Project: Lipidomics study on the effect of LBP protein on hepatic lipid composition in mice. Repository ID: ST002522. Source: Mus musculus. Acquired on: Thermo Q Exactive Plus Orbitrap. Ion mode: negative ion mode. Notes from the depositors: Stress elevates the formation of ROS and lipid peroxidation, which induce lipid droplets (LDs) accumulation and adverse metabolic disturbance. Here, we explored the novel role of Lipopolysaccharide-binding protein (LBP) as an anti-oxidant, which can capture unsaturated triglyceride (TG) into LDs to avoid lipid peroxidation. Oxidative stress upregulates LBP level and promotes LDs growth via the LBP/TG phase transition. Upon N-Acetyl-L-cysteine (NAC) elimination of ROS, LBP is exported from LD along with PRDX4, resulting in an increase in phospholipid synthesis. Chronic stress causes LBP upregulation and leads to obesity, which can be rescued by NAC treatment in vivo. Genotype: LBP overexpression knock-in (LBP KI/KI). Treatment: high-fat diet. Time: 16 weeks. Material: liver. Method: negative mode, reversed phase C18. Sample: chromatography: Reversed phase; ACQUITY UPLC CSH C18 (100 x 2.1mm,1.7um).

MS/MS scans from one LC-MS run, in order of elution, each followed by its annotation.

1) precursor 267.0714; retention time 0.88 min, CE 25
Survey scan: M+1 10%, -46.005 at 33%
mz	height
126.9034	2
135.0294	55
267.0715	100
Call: Composition C10H11N4O5-; not identified further. Class: Purine nucleosides. Estimated probability 1.00.

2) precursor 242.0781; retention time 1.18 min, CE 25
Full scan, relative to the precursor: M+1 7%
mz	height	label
78.9573	10
89.0226	2
152.9939	12	C3H6O5P-
168.0411	33	C4H11NO4P-
171.0048	3	C3H8O6P-
181.1575	2
225.1472	5
242.0780	100	C7H17NO6P- precursor
Call: Composition C7H17NO6P-; not identified further. Estimated probability 1.00.

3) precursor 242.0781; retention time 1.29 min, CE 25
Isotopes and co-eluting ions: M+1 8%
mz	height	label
78.9573	9
152.9940	11	C3H6O5P-
168.0412	32	C4H11NO4P-
171.0044	2	C3H8O6P-
225.1471	4
242.0780	100	C7H17NO6P- precursor
Call: Composition C7H17NO6P-; not identified further. Estimated probability 1.00.

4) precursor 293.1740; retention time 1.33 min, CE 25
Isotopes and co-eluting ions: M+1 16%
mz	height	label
89.0227	13	C3H5O3-
112.9837	5
157.0096	12
220.1450	16	C14H20O2-•
221.1526	72	C14H21O2-
226.8094	8
236.1033	100	C13H16O4-•
293.1743	20	C17H25O4- precursor
Call: C17H25O4-; most likely C17H26O4 as [M-H]-. No structure assigned. Estimated probability 0.96.

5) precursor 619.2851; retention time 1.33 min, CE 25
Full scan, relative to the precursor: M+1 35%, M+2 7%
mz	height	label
78.9573	3
152.9938	66	C3H6O5P-
222.9992	6	C6H8O7P-
241.0099	21	C6H10O8P-
259.2418	4	C19H31-
303.2306	52	C20H31O2-
315.0462	27	C9H16O10P-
619.2849	100	C29H48O12P- precursor
Call: LPI 20:4, C29H49O12P, [M-H]-; lysophosphatidylinositol by its class-specific fragments. The chain is known only by its carbons and double bonds.

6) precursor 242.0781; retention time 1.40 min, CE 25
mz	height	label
78.9573	9
89.0224	2
152.9941	13	C3H6O5P-
168.0409	33	C4H11NO4P-
171.0045	3	C3H8O6P-
225.1478	3
242.0781	100	C7H17NO6P- precursor
Call: Composition C7H17NO6P-; not identified further. Estimated probability 1.00.

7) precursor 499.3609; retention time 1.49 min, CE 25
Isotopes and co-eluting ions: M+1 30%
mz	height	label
89.0227	23	C3H5O3-
125.0954	90	C8H13O-
157.0093	19
187.0957	54	C9H15O4-
218.9810	24
229.8904	17
243.1215	38	C12H19O5-
255.2313	100	C16H31O2-
261.1325	42	C12H21O6-
263.0063	33
365.2953	10
499.3591	49	C28H51O7- precursor
Call: Composition C28H51O7-; not identified further. Class: Glycerolipids. Estimated probability 1.00.

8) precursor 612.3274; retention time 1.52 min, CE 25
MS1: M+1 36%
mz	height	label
229.1943	4	C17H25-
242.0783	7	C7H17NO6P-
283.2410	33	C21H31-
327.2307	100	C22H31O2-
552.3062	50	C29H47NO7P-
Call: Level 3: LPC 22:6 | C30H50NO7P | [M+HCOO]-.

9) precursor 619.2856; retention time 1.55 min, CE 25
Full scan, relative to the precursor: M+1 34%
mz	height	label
78.9572	3
152.9939	57	C3H6O5P-
222.9995	6	C6H8O7P-
241.0098	23	C6H10O8P-
259.2408	3	C19H31-
303.2307	46	C20H31O2-
315.0464	25	C9H16O10P-
619.2851	100	C29H48O12P- precursor
Call: LPI 20:4, C29H49O12P, [M-H]-; lysophosphatidylinositol by its class-specific fragments. The chain is known only by its carbons and double bonds.

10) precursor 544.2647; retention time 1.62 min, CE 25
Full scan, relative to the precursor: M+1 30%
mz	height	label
78.9574	6
152.9939	100	C3H6O5P-
171.0047	5	C3H8O6P-
457.2327	29	C23H38O7P-
544.2653	8	C26H43NO9P- precursor
Call: [M-H]- of LPS 20:4, C26H44NO9P. Estimated probability 0.94.

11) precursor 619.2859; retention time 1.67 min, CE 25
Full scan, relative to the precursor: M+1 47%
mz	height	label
152.9938	62	C3H6O5P-
200.9603	4
203.9944	4
222.9994	7	C6H8O7P-
241.0103	25	C6H10O8P-
303.2308	49	C20H31O2-
315.0475	24	C16H11O7-
512.4253	4
619.2854	100	C29H48O12P- precursor
Call: Lipid: LPI 20:4 (C29H49O12P, [M-H]-). Double-bond position and branching are not determined.

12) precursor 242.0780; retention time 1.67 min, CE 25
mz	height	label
78.9573	11
89.0226	2
98.0148	3
152.9941	15	C3H6O5P-
168.0412	34	C4H11NO4P-
171.0045	4	C3H8O6P-
225.1476	3
242.0780	100	C7H17NO6P- precursor
Call: Composition C7H17NO6P-; not identified further. Estimated probability 1.00.

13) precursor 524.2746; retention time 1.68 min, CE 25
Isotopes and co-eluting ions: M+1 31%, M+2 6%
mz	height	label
196.0362	7	C5H11NO5P-
214.0470	10	C5H13NO6P-
229.1939	8	C17H25-
283.2411	45	C21H31-
327.2307	100	C22H31O2-
524.2750	23	C27H43NO7P- precursor
Call: lysophosphatidylethanolamine; LPE 22:6; C27H44NO7P; [M-H]-.

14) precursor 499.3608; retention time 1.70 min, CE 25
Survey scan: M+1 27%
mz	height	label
104.9497	13
110.9332	11
110.9411	12
125.0955	89	C8H13O-
157.0111	12
187.0954	64	C9H15O4-
243.1229	49
255.2316	100	C16H31O2-
259.9659	11
260.8456	11
261.1328	48	C12H21O6-
357.6677	12
499.3628	46	C28H51O7- precursor
Call: Composition C28H51O7-; not identified further. Class: Glycerolipids. Estimated probability 1.00.

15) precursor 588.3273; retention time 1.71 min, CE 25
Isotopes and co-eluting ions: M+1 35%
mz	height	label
259.2409	4	C19H31-
303.2307	100	C20H31O2-
528.3066	44	C27H47NO7P-
Call: Lipid: LPC 20:4 (C28H50NO7P, [M+HCOO]-). Double-bond position and branching are not determined.

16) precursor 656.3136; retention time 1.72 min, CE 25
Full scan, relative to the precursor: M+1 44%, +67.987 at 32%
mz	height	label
89.0230	5	C3H5O3-
112.9838	100	C2H2NaO4-
227.8225	5
227.8444	7
279.2323	6
Call: Composition C30H52NNaO11P-; not identified further. This ion alone may not settle the call. Estimated probability 0.95.

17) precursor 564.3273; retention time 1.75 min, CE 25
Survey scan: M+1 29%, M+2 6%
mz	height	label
279.2310	100	C18H31O2-
504.3064	57	C25H47NO7P-
Call: C27H51NO9P-; most likely C26H50NO7P as [M+HCOO]-. No structure assigned. Class: Glycerophospholipids. Estimated probability 1.00.

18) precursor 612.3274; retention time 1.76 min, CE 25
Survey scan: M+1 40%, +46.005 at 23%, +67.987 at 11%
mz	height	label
168.0400	4
224.0680	5	C7H15NO5P-
242.0781	9	C7H17NO6P-
279.2318	10
283.2401	31	C21H31-
303.2312	41	C20H31O2-
327.2307	100	C22H31O2-
327.2750	6
358.3106	4
476.2767	8	C30H38NO4-
500.2767	18
552.2169	6
552.3063	58	C29H47NO7P-
Call: Fragments are those of a lysophosphatidylcholine. Mass fits LPC 22:6, C30H50NO7P, as [M+HCOO]-. The chain is known only by its carbons and double bonds.

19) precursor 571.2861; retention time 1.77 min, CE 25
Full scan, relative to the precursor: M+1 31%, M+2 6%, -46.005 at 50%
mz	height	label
119.9619	1
152.9939	18	C3H6O5P-
241.0101	16	C6H10O8P-
255.2309	28	C16H31O2-
315.0470	14	C9H16O10P-
329.9675	1
391.2224	8	C19H36O6P-
524.3021	1
571.2857	100	C25H48O12P- precursor
Call: LPI 16:0, C25H49O12P, [M-H]-; lysophosphatidylinositol by its class-specific fragments.

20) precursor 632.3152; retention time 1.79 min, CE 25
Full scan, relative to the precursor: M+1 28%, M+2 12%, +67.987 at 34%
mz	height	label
85.0265	12	C2H6NaO2-
89.0229	12	C3H5O3-
112.9838	100	C2H2NaO4-
168.0301	13
Call: Composition C28H52NNaO11P-; not identified further. This ion alone may not settle the call. Estimated probability 0.98.

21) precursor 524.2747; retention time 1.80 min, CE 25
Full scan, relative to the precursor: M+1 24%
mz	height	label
140.0100	5	C2H7NO4P-
196.0358	9	C5H11NO5P-
214.0464	12	C5H13NO6P-
226.9340	11
229.1943	9	C17H25-
283.2415	42	C21H31-
327.2306	100	C22H31O2-
524.2749	19	C27H43NO7P- precursor
Call: Level 3: LPE 22:6 | C27H44NO7P | [M-H]-.

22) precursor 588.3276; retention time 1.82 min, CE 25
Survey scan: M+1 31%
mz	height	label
242.0776	4	C7H17NO6P-
259.2404	6	C19H31-
303.2308	100	C20H31O2-
528.3064	44	C27H47NO7P-
Call: LPC 20:4, C28H50NO7P, [M+HCOO]-; lysophosphatidylcholine by its class-specific fragments. Double-bond position and branching are not determined.

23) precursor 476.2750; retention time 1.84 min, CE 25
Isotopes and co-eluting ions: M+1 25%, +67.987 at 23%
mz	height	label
196.0359	6	C5H11NO5P-
279.2309	100	C18H31O2-
476.2750	20	C23H43NO7P- precursor
Call: C23H43NO7P-; most likely C23H44NO7P as [M-H]-. No structure assigned. Class: Glycerophospholipids. Estimated probability 1.00.

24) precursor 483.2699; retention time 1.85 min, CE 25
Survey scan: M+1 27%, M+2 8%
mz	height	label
152.9939	14	C3H6O5P-
226.8989	5
227.0301	7	C6H12O7P-
255.2310	100	C16H31O2-
483.2693	89	C22H44O9P- precursor
Call: lysophosphatidylglycerol; LPG 16:0; C22H45O9P; [M-H]-.

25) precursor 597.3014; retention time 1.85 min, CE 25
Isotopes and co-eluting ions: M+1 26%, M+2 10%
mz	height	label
79.9485	2
96.9092	2
110.9346	2
152.9937	19	C3H6O5P-
169.2011	2
209.1450	2
231.0318	3
241.0101	19	C6H10O8P-
281.2466	35	C18H33O2-
315.0463	12	C9H16O10P-
417.2374	6	C21H38O6P-
597.3016	100	C27H50O12P- precursor
Call: LPI 18:1, C27H51O12P, [M-H]-; lysophosphatidylinositol by its class-specific fragments. Double-bond position and branching are not determined.

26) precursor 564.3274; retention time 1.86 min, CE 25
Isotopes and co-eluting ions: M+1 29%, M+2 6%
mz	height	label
224.0681	5	C7H15NO5P-
279.2310	100	C18H31O2-
504.3066	62	C25H47NO7P-
Call: C27H51NO9P-; most likely C26H50NO7P as [M+HCOO]-. No structure assigned. Class: Glycerophospholipids. Estimated probability 1.00.

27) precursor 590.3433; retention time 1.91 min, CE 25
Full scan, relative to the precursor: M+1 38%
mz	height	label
152.9936	4
242.0797	5	C14H12NO3-
305.2464	100	C20H33O2-
530.3210	51	C27H49NO7P-
Call: Level 3: LPC 20:3 | C28H52NO7P | [M+HCOO]-.

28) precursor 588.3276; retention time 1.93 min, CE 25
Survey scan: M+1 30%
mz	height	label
242.0784	4	C7H17NO6P-
303.2305	100	C20H31O2-
528.3065	47	C27H47NO7P-
Call: [M+HCOO]- of LPC 20:4, C28H50NO7P (rule-based lipid annotation).

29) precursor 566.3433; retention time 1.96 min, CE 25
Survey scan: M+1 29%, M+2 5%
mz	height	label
281.2465	100	C18H33O2-
506.3217	45	C25H49NO7P-
Call: [M+HCOO]- of LPC 18:1, C26H52NO7P (rule-based lipid annotation). Double-bond position and branching are not determined.

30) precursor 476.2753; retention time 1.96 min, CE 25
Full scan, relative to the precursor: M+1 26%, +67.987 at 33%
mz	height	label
196.0358	6	C5H11NO5P-
279.2310	100	C18H31O2-
476.2744	25	C23H43NO7P- precursor
Call: Lipid: LPE 18:2 (C23H44NO7P, [M-H]-). Double-bond position and branching are not determined.
